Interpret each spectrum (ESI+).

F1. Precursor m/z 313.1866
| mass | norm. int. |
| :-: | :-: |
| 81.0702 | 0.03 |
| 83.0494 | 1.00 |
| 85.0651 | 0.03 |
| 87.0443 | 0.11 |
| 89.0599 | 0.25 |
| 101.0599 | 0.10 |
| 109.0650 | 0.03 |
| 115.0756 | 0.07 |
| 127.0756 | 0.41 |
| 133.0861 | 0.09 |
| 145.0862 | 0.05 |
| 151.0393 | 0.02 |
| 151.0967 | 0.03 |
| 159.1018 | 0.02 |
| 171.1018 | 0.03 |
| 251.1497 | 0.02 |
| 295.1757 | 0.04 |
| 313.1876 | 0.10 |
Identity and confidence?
Likely formula C13H28O8 ([M+H]+, ion C13H29O8+). Eluted at 1.1 min.
Possible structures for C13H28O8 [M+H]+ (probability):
- pentaerythritol ethoxylate (3/4 EO/OH), OCCOCC(COCCO)(COCCO)COCCO: 0.17
- OCCOCCOCC(CO)(COCCO)COCCO: 0.05
- something else: 0.78

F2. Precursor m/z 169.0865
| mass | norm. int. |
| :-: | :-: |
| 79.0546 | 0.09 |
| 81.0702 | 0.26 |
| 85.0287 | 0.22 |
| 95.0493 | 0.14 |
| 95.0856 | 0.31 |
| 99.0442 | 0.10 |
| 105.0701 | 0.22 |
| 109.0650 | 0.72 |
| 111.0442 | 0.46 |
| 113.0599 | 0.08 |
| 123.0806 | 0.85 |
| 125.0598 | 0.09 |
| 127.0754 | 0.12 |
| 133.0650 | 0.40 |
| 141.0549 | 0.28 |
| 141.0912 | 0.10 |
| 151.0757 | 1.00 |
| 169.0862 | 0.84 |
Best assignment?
Ion formula C9H13O3+; adduct and structure open. Eluted at 1.1 min.

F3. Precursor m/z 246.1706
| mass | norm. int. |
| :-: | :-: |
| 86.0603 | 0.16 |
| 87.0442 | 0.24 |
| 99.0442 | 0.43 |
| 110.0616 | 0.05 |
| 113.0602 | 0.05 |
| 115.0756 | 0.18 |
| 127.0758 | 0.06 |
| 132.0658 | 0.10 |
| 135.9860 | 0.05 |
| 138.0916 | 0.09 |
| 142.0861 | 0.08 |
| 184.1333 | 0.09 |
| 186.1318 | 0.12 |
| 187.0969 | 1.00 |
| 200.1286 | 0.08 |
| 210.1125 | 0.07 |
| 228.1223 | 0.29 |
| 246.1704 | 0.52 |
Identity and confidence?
Ion formula C12H24NO4+; adduct and structure open. Eluted at 1.2 min.

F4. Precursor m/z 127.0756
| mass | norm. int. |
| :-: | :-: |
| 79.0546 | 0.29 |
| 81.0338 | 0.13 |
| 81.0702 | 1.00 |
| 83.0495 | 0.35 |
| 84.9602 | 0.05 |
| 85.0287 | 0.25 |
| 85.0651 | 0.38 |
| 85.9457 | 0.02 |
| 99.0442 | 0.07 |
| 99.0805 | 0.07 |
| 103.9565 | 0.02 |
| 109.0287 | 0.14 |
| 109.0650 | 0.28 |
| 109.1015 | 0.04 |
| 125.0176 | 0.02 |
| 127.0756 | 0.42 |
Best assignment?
Ion formula C7H11O2+; adduct and structure open. Eluted at 1.2 min.

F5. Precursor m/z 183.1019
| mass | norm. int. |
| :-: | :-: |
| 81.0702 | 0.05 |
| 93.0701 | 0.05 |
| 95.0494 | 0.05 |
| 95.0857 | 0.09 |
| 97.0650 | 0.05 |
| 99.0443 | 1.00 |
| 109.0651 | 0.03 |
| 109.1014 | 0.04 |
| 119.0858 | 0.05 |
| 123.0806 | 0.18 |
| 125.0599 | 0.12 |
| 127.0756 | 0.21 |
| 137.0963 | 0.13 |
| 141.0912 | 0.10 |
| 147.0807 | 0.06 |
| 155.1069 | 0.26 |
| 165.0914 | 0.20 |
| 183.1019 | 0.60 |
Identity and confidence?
Ion formula C10H15O3+; adduct and structure open. Eluted at 1.3 min.

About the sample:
Study organism: Homo sapiens
Instrument: Q Exactive
Setting: house
Material: surface swab
Extract: ethanol
Study: Homechem LCMS data
Keywords: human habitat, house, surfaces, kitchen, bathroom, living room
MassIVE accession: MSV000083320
